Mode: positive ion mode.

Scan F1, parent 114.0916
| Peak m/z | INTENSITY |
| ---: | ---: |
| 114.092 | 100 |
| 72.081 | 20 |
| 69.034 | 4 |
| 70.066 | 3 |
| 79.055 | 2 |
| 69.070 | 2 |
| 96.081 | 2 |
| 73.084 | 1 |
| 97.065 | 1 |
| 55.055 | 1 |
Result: Composition C6H12NO+; not identified further. Confidence 1.00. tR 63 s.
Peak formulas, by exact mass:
114.092 = C6H12NO+ (precursor)
97.065 = C6H9O+
96.081 = C6H10N+
79.055 = C6H7+
72.081 = C4H10N+
70.066 = C4H8N+
69.070 = C5H9+
69.034 = C4H5O+
55.055 = C4H7+

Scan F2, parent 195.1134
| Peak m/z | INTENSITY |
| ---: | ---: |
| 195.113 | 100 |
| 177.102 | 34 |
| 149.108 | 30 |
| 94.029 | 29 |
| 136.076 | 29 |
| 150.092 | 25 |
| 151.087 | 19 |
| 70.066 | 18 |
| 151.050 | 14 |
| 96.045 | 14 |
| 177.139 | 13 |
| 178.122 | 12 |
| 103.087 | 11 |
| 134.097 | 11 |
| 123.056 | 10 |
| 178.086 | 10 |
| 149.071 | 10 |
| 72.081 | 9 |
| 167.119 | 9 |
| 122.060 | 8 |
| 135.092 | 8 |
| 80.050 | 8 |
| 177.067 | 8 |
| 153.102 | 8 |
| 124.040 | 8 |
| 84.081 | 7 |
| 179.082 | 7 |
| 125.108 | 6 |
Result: Composition C10H15N2O2+; not identified further. Confidence 0.90. tR 64 s.
Peak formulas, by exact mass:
195.113 = C10H15N2O2+ (precursor)
179.082 = C9H11N2O2+
178.086 = C10H12NO2+
177.102 = C10H13N2O+
167.119 = C9H15N2O+
153.102 = C8H13N2O+
151.087 = C8H11N2O+
151.050 = C7H7N2O2+
150.092 = C9H12NO+
149.108 = C9H13N2+
149.071 = C8H9N2O+
136.076 = C8H10NO+
135.092 = C8H11N2+
134.097 = C9H12N+
125.108 = C7H13N2+
124.040 = C6H6NO2+
123.056 = C6H7N2O+
122.060 = C7H8NO+
103.087 = C4H11N2O+
96.045 = C5H6NO+
94.029 = C5H4NO+
84.081 = C5H10N+
80.050 = C5H6N+
72.081 = C4H10N+
70.066 = C4H8N+

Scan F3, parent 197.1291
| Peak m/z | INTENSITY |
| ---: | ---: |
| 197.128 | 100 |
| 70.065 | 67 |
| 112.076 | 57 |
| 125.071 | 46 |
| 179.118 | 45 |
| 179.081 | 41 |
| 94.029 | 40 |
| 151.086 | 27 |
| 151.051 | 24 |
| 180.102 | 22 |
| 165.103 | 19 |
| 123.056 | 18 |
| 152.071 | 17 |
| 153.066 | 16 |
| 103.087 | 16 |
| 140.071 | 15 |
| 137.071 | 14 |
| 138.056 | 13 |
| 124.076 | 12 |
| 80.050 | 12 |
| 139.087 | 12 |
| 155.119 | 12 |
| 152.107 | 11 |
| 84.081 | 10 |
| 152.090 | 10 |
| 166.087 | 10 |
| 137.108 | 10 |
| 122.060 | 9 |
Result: Best ion formula, uncertain: C10H17N2O2+. Confidence 0.79. tR 64 s.
Peak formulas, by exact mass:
197.128 = C10H17N2O2+ (precursor)
180.102 = C10H14NO2+
179.118 = C10H15N2O+
166.087 = C9H12NO2+
165.103 = C9H13N2O+
155.119 = C8H15N2O+
153.066 = C7H9N2O2+
152.107 = C9H14NO+
152.071 = C8H10NO2+
151.086 = C8H11N2O+
140.071 = C7H10NO2+
139.087 = C7H11N2O+
138.056 = C7H8NO2+
137.108 = C8H13N2+
137.071 = C7H9N2O+
125.071 = C6H9N2O+
124.076 = C7H10NO+
123.056 = C6H7N2O+
122.060 = C7H8NO+
112.076 = C6H10NO+
103.087 = C4H11N2O+
94.029 = C5H4NO+
84.081 = C5H10N+
80.050 = C5H6N+
70.065 = C4H8N+

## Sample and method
Species: Homo sapiens
MS platform: Q Exactive
Method: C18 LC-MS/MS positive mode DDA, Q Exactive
Material: tooth crown (enamel and dentin)
Treatment: hydrogen peroxide bleaching
Study: phase 3 300 human teeth samples
Keywords: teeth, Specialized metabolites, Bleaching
